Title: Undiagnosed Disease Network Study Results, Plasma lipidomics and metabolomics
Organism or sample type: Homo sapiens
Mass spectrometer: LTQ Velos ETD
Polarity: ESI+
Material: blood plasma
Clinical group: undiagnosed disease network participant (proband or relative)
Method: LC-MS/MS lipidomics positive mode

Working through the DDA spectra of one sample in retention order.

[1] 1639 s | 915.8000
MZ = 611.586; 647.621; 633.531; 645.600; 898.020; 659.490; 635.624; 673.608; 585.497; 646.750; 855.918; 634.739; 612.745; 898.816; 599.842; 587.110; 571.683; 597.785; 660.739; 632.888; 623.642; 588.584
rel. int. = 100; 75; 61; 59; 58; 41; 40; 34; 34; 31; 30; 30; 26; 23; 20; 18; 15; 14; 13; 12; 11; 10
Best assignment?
No confident match or formula.

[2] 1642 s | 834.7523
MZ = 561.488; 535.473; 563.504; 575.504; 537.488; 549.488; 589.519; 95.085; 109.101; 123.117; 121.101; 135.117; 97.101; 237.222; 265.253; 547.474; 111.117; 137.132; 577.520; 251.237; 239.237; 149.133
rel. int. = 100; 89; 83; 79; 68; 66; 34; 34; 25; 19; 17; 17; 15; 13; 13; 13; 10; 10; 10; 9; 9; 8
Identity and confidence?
[M+NH4]+ of TG 49:2, C52H96O6 (rule-based lipid annotation).

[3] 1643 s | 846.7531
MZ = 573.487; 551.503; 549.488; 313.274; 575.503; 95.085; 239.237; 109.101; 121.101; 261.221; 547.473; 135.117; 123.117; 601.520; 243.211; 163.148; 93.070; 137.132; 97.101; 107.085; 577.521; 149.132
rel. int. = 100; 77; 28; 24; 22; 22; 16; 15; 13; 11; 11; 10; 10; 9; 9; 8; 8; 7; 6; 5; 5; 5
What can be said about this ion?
Lipid: TG 50:3 (C53H96O6, [M+NH4]+).

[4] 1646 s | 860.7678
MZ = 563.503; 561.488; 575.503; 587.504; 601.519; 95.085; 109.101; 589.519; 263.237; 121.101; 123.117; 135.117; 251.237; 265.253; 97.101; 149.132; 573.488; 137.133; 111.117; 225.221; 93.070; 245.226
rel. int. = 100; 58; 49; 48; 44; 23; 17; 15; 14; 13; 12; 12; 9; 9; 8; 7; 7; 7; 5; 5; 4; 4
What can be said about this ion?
Level 3: TG 51:3 | C54H98O6 | [M+NH4]+. Only the total of carbons and double bonds is known.

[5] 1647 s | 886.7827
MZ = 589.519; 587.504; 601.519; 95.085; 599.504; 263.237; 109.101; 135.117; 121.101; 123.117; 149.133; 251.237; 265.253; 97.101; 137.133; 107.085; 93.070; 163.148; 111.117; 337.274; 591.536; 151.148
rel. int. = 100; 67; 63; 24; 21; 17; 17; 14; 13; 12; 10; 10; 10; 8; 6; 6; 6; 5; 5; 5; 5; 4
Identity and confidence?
Lipid: TG 53:4 (C56H100O6, [M+NH4]+).

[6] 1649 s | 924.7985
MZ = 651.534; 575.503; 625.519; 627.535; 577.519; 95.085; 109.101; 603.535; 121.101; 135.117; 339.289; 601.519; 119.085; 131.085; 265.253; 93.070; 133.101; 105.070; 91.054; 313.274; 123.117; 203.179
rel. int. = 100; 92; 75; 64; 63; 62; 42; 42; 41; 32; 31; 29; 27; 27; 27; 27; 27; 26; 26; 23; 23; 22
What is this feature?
Lipid: TG 56:6 (C59H102O6, [M+NH4]+).

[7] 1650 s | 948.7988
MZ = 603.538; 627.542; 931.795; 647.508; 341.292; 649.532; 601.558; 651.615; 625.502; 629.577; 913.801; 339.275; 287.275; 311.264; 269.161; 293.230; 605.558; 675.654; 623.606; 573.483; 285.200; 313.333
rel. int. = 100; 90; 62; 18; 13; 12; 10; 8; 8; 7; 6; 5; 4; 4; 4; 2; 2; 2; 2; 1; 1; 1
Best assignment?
Ion formula C61H106NO6+; adduct and structure open. Confidence 1.00.

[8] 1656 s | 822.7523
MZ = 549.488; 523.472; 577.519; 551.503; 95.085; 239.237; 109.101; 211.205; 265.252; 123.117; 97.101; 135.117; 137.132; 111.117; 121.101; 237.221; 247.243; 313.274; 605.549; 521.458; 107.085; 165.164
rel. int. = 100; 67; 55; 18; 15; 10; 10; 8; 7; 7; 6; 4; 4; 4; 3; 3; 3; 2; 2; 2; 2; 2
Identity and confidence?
Level 3: TG 48:1 | C51H96O6 | [M+NH4]+.

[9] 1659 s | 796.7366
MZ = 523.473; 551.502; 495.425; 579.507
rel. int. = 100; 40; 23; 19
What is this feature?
C49H98NO6+; most likely C49H94O6 as [M+NH4]+. No structure assigned. Confidence 0.94.

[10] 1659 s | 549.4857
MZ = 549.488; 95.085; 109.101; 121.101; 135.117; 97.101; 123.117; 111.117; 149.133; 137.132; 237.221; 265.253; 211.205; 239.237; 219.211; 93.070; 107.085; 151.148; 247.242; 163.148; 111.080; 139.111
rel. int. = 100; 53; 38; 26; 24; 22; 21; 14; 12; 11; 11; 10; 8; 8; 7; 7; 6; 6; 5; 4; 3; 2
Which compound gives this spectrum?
Ion formula C35H65O4+; adduct and structure open. Likely class: Glycerolipids. Confidence 0.99.

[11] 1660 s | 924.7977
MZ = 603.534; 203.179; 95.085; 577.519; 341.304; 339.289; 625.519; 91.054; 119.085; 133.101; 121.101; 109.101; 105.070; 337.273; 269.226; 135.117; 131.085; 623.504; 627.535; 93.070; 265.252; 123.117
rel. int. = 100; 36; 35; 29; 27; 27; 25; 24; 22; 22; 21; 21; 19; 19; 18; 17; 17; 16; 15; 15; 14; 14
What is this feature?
Lipid: TG 56:6 (C59H102O6, [M+NH4]+).

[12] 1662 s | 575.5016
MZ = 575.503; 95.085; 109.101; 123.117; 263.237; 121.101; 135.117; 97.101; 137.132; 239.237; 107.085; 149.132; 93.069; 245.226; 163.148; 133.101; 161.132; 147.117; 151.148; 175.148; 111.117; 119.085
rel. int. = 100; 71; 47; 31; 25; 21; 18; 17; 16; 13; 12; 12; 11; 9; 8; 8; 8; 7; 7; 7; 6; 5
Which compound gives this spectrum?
Ion formula C37H67O4+; adduct and structure open. Confidence 0.99.

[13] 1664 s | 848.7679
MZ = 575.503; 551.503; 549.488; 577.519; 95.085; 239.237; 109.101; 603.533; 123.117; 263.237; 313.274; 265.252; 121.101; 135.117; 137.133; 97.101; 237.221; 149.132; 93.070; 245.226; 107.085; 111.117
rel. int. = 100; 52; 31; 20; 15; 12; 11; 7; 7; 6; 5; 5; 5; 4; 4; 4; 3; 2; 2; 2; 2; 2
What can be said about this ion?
Lipid: TG 50:2 (C53H98O6, [M+NH4]+).

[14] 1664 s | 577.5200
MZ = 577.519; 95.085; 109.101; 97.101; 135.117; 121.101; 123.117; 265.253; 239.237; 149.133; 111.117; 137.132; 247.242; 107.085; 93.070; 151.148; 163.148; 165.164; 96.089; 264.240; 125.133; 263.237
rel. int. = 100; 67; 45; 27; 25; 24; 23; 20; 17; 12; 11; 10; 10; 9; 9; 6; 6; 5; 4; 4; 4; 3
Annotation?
Ion formula C37H69O4+; adduct and structure open. Likely class: Glycerolipids. Confidence 1.00.

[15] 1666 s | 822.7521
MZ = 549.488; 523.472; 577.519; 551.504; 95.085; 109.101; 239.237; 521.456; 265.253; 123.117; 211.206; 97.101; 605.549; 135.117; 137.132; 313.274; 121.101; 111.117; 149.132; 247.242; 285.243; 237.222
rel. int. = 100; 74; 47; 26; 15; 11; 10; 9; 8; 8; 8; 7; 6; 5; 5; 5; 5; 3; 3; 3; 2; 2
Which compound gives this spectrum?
triacylglycerol; TG 48:1; C51H96O6; [M+NH4]+.

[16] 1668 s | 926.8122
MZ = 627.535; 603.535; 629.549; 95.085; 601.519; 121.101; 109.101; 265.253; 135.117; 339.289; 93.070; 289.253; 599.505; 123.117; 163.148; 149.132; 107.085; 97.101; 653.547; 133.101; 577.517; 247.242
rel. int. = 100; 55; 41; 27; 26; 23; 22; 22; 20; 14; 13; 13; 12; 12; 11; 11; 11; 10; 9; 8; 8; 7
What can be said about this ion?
Level 3: TG 56:5 | C59H104O6 | [M+NH4]+.

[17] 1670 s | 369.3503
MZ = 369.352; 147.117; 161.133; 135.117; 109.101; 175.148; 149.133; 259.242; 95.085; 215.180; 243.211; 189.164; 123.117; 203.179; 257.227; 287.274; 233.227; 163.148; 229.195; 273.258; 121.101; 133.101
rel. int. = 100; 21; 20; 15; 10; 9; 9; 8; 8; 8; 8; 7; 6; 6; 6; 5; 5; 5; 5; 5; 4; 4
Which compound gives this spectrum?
Ion formula C27H45+; adduct and structure open. Confidence 1.00.

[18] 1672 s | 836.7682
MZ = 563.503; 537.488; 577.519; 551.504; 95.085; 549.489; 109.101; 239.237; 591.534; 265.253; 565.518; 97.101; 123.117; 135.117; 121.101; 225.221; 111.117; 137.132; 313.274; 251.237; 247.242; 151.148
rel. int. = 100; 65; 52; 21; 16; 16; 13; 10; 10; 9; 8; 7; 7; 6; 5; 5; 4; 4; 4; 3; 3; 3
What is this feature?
triacylglycerol; TG 49:1; C52H98O6; [M+NH4]+.

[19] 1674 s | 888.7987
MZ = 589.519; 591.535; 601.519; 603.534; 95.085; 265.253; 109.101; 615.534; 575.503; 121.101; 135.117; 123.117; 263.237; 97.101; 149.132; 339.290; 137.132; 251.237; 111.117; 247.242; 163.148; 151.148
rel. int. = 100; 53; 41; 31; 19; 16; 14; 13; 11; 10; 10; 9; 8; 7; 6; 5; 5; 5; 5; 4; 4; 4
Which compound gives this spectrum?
Level 3: TG 53:3 | C56H102O6 | [M+NH4]+.

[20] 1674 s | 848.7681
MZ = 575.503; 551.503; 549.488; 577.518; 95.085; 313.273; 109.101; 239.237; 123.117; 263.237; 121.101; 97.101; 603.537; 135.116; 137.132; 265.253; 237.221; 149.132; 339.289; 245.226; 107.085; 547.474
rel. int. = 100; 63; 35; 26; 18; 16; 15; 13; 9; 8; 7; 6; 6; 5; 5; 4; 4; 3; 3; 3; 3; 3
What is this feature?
[M+NH4]+ of TG 50:2, C53H98O6 (rule-based lipid annotation).

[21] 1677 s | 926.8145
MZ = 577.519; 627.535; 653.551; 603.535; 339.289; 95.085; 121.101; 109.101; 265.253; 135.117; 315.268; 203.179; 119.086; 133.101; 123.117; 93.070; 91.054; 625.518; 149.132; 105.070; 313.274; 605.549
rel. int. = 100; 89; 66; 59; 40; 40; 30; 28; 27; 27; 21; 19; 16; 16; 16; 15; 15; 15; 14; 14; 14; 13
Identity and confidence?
Level 3: TG 56:5 | C59H104O6 | [M+NH4]+.

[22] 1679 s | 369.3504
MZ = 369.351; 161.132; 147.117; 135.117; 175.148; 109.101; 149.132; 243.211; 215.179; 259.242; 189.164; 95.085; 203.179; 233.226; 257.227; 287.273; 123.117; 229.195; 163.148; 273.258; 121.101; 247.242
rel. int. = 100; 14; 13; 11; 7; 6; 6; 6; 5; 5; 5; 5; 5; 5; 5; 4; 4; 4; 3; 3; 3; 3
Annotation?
Ion formula C27H45+; adduct and structure open. Likely class: Steroids and steroid derivatives. Confidence 1.00.

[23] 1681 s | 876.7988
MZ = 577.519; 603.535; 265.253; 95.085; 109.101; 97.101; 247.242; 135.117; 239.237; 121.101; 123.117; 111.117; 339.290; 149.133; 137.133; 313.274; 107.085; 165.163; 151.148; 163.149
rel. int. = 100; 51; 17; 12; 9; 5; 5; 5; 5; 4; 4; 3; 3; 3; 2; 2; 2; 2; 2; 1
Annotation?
Level 3: TG 52:2 | C55H102O6 | [M+NH4]+.

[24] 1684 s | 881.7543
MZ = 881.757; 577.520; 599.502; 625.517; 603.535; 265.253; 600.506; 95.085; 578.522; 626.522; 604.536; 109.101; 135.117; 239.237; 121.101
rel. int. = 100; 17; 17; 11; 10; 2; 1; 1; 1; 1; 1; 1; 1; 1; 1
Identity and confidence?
C55H102NaO6+; most likely C55H102O6 as [M+Na]+. No structure assigned. Confidence 0.94.

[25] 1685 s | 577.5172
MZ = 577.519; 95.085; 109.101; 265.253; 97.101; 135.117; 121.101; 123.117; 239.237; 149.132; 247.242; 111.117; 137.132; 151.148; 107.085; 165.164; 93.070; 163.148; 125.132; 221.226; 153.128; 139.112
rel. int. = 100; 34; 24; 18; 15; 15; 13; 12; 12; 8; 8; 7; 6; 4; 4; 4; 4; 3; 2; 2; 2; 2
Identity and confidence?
Ion formula C37H69O4+; adduct and structure open. Confidence 1.00.
